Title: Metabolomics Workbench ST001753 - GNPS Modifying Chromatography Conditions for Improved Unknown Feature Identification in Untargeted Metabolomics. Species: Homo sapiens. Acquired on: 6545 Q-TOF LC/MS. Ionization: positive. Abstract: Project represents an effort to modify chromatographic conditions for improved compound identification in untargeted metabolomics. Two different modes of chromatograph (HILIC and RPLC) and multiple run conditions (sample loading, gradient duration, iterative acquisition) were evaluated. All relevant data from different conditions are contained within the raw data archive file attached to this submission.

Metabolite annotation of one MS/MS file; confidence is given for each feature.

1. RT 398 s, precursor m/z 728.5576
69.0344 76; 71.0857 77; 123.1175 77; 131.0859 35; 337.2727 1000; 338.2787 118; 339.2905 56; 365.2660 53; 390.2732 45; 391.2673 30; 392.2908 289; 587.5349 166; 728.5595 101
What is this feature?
Likely formula C41H78NO7P ([M+H]+, ion C41H79NO7P+). Estimated probability 0.94.
Fragment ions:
  m/z 69.0344 C4H5O+
  m/z 71.0857 C5H11+
  m/z 123.1175 C9H15+
  m/z 337.2727 C21H37O3+
  m/z 339.2905 C21H39O3+
  m/z 365.2660 C22H37O4+
  m/z 392.2908 C20H43NO4P+
  m/z 587.5349 C39H71O3+ loss of C2H8NO4P
  m/z 728.5595 C41H79NO7P+ (precursor)

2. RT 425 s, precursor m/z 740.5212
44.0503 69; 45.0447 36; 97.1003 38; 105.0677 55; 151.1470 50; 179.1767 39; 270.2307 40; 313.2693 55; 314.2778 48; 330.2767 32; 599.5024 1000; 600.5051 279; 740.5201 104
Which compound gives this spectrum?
Lipid: PE 36:4 (C41H74NO8P, [M+H]+).
Fragment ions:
  m/z 44.0503 C2H6N+
  m/z 151.1470 C11H19+
  m/z 599.5024 C39H67O4+ loss of C2H8NO4P
  m/z 740.5201 C41H75NO8P+ (precursor)

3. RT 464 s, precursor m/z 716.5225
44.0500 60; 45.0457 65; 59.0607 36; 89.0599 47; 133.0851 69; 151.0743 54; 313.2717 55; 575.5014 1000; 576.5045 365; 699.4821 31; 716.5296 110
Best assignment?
Fragments are those of a phosphatidylethanolamine. Mass fits PE 34:2, C39H74NO8P, as [M+H]+.
Fragment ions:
  m/z 44.0500 C2H6N+
  m/z 151.0743 C9H11O2+
  m/z 313.2717 C19H37O3+
  m/z 575.5014 C37H67O4+ loss of C2H8NO4P
  m/z 716.5296 C39H75NO8P+ (precursor)

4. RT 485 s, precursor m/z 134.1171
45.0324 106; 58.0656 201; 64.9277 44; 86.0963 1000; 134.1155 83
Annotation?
Composition C6H16NO2+; not identified further. Estimated probability 1.00.
Fragment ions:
  m/z 45.0324 C2H5O+ loss of C4H11NO
  m/z 58.0656 C3H8N+ loss of C3H8O2
  m/z 86.0963 C5H12N+ loss of CH4O2

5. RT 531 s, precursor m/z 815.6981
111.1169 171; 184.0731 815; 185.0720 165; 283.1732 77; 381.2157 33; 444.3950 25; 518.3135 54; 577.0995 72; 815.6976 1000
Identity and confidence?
[M+H]+ of SM 42:1;O2, C47H95N2O6P (rule-based lipid annotation).
Fragment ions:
  m/z 111.1169 C8H15+
  m/z 184.0731 C5H15NO4P+
  m/z 815.6976 C47H96N2O6P+ (precursor)

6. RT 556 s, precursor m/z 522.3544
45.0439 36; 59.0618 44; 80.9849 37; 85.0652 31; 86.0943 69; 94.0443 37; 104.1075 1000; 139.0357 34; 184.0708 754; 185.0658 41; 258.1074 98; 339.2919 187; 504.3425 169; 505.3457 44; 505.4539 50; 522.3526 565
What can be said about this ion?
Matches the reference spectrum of LPC 18:1: C26H52NO7P, ion [M+H]+.
Fragment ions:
  m/z 104.1075 C5H14NO+
  m/z 339.2919 C24H37N+•
  m/z 504.3425 C26H51NO6P+ loss of H2O
  m/z 522.3526 C26H53NO7P+ (precursor)

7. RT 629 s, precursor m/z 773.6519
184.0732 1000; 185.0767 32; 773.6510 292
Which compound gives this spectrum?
Level 3: SM 39:1;O2 | C44H89N2O6P | [M+H]+.
Fragment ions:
  m/z 184.0732 C5H15NO4P+
  m/z 773.6510 C44H90N2O6P+ (precursor)

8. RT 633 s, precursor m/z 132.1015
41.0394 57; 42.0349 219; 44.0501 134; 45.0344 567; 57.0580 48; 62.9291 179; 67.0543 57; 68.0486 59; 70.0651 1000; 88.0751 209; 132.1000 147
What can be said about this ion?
C6H13NO2, [M+H]+: 4-(2-Hydroxyethyl)morpholine or an isomer (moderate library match). C1COCCN1CCO.
Fragment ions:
  m/z 41.0394 C3H5+ loss of C3H9NO2
  m/z 44.0501 C2H6N+ loss of C4H8O2
  m/z 45.0344 C2H5O+ loss of C4H9NO
  m/z 68.0486 C4H6N+ loss of C2H8O2
  m/z 70.0651 C4H8N+ loss of C2H6O2
  m/z 88.0751 C4H10NO+ loss of C2H4O

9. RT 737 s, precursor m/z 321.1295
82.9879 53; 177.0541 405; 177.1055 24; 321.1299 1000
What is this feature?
Composition C15H22NaO6+; not identified further. Estimated probability 0.93.
Ranked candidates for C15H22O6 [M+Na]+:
  Phomopsolidone B, CC=C(C)C(=O)OC(C=CC(O)C(C)O)C1CCC(=O)O1 (0.15)
  CC=C(C)C(=O)OC1CCC(=O)OC1C=CC(O)C(C)O (0.07)
  something else (0.78)
Fragment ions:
  m/z 177.0541 C10H9O3+ loss of C5H13NaO3
  m/z 321.1299 C15H22NaO6+ (precursor)

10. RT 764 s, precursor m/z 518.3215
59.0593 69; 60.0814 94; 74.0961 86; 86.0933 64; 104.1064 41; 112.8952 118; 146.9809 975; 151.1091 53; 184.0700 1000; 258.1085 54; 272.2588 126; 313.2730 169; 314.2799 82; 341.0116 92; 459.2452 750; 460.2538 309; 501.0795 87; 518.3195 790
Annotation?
Composition C24H50NNaO7P+; not identified further. Estimated probability 1.00.
Fragment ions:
  m/z 60.0814 C3H10N+
  m/z 74.0961 C4H12N+
  m/z 104.1064 C5H14NO+
  m/z 146.9809 C2H5NaO4P+
  m/z 151.1091 C8H16NaO+
  m/z 272.2588 C16H34NO2+
  m/z 313.2730 C19H37O3+
  m/z 459.2452 C21H41NaO7P+ loss of C3H9N
  m/z 518.3195 C24H50NNaO7P+ (precursor)

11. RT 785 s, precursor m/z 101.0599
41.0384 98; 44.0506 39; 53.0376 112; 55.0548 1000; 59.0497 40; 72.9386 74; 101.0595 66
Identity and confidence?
Likely formula C5H8O2 ([M+H]+, ion C5H9O2+). Estimated probability 0.96.
Fragment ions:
  m/z 41.0384 C3H5+ loss of C2H4O2
  m/z 53.0376 C4H5+ loss of CH4O2
  m/z 55.0548 C4H7+ loss of CH2O2
  m/z 59.0497 C3H7O+ loss of C2H2O
  m/z 101.0595 C5H9O2+ (precursor)

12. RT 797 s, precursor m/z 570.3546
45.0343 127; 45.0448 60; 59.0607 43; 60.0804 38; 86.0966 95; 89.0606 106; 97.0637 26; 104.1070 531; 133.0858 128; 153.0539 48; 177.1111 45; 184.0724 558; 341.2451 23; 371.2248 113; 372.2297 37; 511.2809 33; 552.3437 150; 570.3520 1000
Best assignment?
[M+H]+ of C30H52NO7P. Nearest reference: LPC 22:5; the fit is partial.
Fragment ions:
  m/z 86.0966 C5H12N+
  m/z 104.1070 C5H14NO+
  m/z 184.0724 C5H15NO4P+
  m/z 570.3520 C30H53NO7P+ (precursor)

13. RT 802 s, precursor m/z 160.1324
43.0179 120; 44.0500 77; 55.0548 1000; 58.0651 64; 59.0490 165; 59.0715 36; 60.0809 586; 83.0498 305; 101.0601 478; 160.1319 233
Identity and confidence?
Level 2: 5-Aminovaleric acid betaine | C8H18NO2 | [M]+ | C[N+](C)(C)CCCCC(=O)O.
Fragment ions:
  m/z 43.0179 C2H3O+ loss of C6H15NO
  m/z 44.0500 C2H6N+ loss of C6H12O2
  m/z 55.0548 C4H7+ loss of C4H11NO2
  m/z 58.0651 C3H8N+ dimethyliminium
  m/z 59.0490 C3H7O+ loss of C5H11NO
  m/z 60.0809 C3H10N+ protonated trimethylamine
  m/z 83.0498 C5H7O+ loss of C3H11NO
  m/z 101.0601 C5H9O2+ (piece *CCCCC(=O)O)
  m/z 160.1319 C8H18NO2+ (precursor)

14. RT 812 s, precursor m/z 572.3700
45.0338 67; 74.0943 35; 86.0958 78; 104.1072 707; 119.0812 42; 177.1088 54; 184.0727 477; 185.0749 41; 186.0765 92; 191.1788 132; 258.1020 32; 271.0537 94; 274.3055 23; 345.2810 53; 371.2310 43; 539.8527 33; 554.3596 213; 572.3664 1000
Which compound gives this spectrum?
Level 3: LPC 22:4 | C30H54NO7P | [M+H]+.
Fragment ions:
  m/z 45.0338 C2H5O+
  m/z 86.0958 C5H12N+
  m/z 104.1072 C5H14NO+
  m/z 184.0727 C5H15NO4P+
  m/z 191.1788 C14H23+
  m/z 554.3596 C30H53NO6P+ loss of H2O
  m/z 572.3664 C30H55NO7P+ (precursor)

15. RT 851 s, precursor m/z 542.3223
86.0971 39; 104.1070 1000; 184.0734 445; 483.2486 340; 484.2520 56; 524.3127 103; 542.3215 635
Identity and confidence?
Lipid LPC 20:5 (C28H48NO7P, [M+H]+), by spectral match. The chain is known only by its carbons and double bonds.
Fragment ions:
  m/z 86.0971 C5H12N+
  m/z 104.1070 C5H14NO+
  m/z 184.0734 C5H15NO4P+
  m/z 524.3127 C28H47NO6P+ loss of H2O
  m/z 542.3215 C28H49NO7P+ (precursor)

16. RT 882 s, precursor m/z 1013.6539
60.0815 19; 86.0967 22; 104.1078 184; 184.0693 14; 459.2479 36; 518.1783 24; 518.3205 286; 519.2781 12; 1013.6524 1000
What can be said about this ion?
Composition C48H100N2NaO14P2+; not identified further. Likely class: Glycerophospholipids. Estimated probability 0.99.
Fragment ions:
  m/z 60.0815 C3H10N+
  m/z 86.0967 C5H12N+
  m/z 104.1078 C5H14NO+
  m/z 1013.6524 C48H100N2NaO14P2+ (precursor)

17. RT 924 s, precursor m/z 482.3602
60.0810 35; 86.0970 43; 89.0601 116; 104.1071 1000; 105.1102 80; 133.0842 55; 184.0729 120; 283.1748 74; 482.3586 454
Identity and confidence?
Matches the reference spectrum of LPC O-16:0: C24H52NO6P, ion [M+H]+. Ambiguous: PC O-16:0 fits too.
Fragment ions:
  m/z 60.0810 C3H10N+
  m/z 86.0970 C5H12N+
  m/z 104.1071 C5H14NO+
  m/z 184.0729 C5H15NO4P+
  m/z 482.3586 C24H53NO6P+ (precursor)

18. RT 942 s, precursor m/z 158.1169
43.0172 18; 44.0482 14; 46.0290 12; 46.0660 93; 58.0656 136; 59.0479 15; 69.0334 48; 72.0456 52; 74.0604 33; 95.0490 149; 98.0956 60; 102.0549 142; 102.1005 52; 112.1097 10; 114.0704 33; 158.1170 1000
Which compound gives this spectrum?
Likely formula C8H15NO2 ([M+H]+, ion C8H16NO2+). Estimated probability 0.95.
Fragment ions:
  m/z 43.0172 C2H3O+ loss of C6H13NO
  m/z 46.0290 CH4NO+ loss of C7H12O
  m/z 46.0660 C2H8N+ loss of C6H8O2
  m/z 58.0656 C3H8N+ loss of C5H8O2
  m/z 69.0334 C4H5O+ loss of C4H11NO
  m/z 74.0604 C3H8NO+ loss of C5H8O
  m/z 95.0490 C6H7O+ loss of C2H9NO
  m/z 98.0956 C6H12N+ loss of C2H4O2
  m/z 102.0549 C4H8NO2+ loss of C4H8
  m/z 158.1170 C8H16NO2+ (precursor)

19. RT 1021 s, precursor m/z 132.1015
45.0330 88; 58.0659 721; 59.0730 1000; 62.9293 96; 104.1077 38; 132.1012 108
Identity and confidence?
Composition C6H14NO2+; not identified further. Estimated probability 1.00.
Ranked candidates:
  Alanine betaine, CC(C(=O)[O-])[N+](C)(C)C as [M+H]+ (0.14)
  (2-methoxy-2-oxoethyl)-trimethylazanium, COC(=O)C[N+](C)(C)C as [M]+ (0.08)
  something else (0.78)
Fragment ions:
  m/z 45.0330 C2H5O+ loss of C4H9NO
  m/z 58.0659 C3H8N+ loss of C3H6O2
  m/z 132.1012 C6H14NO2+ (precursor)

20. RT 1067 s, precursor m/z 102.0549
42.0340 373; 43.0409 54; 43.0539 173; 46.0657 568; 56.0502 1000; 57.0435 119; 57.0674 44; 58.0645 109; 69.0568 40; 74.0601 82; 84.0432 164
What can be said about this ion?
Likely formula C4H7NO2 ([M+H]+, ion C4H8NO2+). Estimated probability 0.96.
Ranked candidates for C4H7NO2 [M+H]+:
  1-methylaziridine-2-carboxylic acid, CN1CC1C(=O)O (0.07)
  N-Methyldehydroalanine, C=C(NC)C(=O)O (0.07)
  something else (0.86)
Fragment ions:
  m/z 42.0340 C2H4N+ loss of C2H4O2
  m/z 43.0539 C3H7+ loss of CHNO2
  m/z 46.0657 C2H8N+ loss of C2O2
  m/z 56.0502 C3H6N+ loss of CH2O2
  m/z 58.0645 C3H8N+ loss of CO2
  m/z 74.0601 C3H8NO+ loss of CO
  m/z 84.0432 C4H6NO+ loss of H2O

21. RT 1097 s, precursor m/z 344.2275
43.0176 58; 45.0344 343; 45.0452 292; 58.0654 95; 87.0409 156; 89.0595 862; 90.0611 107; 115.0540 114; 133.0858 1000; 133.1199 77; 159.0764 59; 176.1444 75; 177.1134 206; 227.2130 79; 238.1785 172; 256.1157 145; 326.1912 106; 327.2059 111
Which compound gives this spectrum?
Composition C14H34NO8+; not identified further. Estimated probability 0.99.
Fragment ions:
  m/z 43.0176 C2H3O+
  m/z 45.0344 C2H5O+
  m/z 89.0595 C4H9O2+
  m/z 115.0540 C9H7+
  m/z 133.0858 C6H13O3+
  m/z 177.1134 C11H15NO+•

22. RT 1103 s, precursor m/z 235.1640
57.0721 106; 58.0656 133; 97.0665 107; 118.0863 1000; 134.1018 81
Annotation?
Composition C10H23N2O4+; not identified further. Estimated probability 0.93.
Fragment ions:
  m/z 58.0656 C3H8N+ loss of C7H15NO4
  m/z 118.0863 C5H12NO2+ loss of C5H11NO2

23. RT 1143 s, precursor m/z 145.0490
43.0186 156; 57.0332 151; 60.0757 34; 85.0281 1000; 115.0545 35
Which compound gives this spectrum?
Composition C6H9O4+; not identified further. Estimated probability 0.95.
Fragment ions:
  m/z 43.0186 C2H3O+ loss of C4H6O3
  m/z 57.0332 C3H5O+ loss of C3H4O3
  m/z 85.0281 C4H5O2+ loss of C2H4O2

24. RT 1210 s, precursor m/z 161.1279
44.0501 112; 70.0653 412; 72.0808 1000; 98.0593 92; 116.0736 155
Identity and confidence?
Composition C7H17N2O2+; not identified further. Estimated probability 1.00.
Fragment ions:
  m/z 44.0501 C2H6N+ loss of C5H11NO2
  m/z 70.0653 C4H8N+ loss of C3H9NO2
  m/z 72.0808 C4H10N+ loss of C3H7NO2
  m/z 98.0593 C5H8NO+ loss of C2H9NO

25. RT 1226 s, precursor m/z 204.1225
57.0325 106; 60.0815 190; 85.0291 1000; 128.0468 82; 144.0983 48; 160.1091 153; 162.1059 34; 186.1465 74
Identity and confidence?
Composition C9H18NO4+; not identified further. Estimated probability 1.00.
Fragment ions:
  m/z 57.0325 C3H5O+ loss of C6H13NO3
  m/z 60.0815 C3H10N+ loss of C6H8O4
  m/z 85.0291 C4H5O2+ loss of C5H13NO2

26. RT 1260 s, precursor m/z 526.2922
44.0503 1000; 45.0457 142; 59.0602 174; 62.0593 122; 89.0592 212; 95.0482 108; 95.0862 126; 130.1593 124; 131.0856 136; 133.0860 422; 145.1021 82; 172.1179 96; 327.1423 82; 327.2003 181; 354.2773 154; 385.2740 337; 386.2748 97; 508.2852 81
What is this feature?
LPE 22:6, C27H44NO7P, [M+H]+; lysophosphatidylethanolamine by its class-specific fragments.
Fragment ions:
  m/z 44.0503 C2H6N+
  m/z 62.0593 C2H8NO+
  m/z 95.0482 C6H7O+
  m/z 95.0862 C7H11+
  m/z 130.1593 C8H20N+
  m/z 131.0856 C10H11+
  m/z 385.2740 C25H37O3+ loss of C2H8NO4P

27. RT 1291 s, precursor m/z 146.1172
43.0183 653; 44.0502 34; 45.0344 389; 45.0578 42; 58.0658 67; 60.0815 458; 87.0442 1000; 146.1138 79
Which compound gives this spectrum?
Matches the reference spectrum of Deoxycarnitine. Formula C7H15NO2, ion [M+H]+, structure C[N+](C)(C)CCCC(=O)[O-].
Fragment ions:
  m/z 43.0183 C2H3O+ loss of C5H13NO
  m/z 44.0502 C2H6N+ loss of C5H10O2
  m/z 45.0344 C2H5O+ loss of C5H11NO
  m/z 58.0658 C3H8N+ dimethyliminium
  m/z 60.0815 C3H10N+ protonated trimethylamine
  m/z 87.0442 C4H7O2+ loss of C3H9N

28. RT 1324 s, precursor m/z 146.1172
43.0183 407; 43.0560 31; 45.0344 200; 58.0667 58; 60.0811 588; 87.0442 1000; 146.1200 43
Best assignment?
Neutral formula C7H15NO2 ([M+H]+); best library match Deoxycarnitine, SMILES C[N+](C)(C)CCCC(=O)[O-].
Fragment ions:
  m/z 43.0183 C2H3O+ loss of C5H13NO
  m/z 45.0344 C2H5O+ loss of C5H11NO
  m/z 60.0811 C3H10N+ protonated trimethylamine
  m/z 87.0442 C4H7O2+ loss of C3H9N

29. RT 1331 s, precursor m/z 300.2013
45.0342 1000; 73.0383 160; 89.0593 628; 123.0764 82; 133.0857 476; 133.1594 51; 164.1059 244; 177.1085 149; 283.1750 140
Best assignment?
Composition C12H30NO7+; not identified further. Estimated probability 0.91.
Fragment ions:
  m/z 45.0342 C2H5O+
  m/z 89.0593 C4H9O2+
  m/z 133.0857 C6H13O3+ loss of C6H17NO4
  m/z 164.1059 C10H14NO+ loss of C2H16O6
  m/z 283.1750 C12H27O7+ loss of NH3
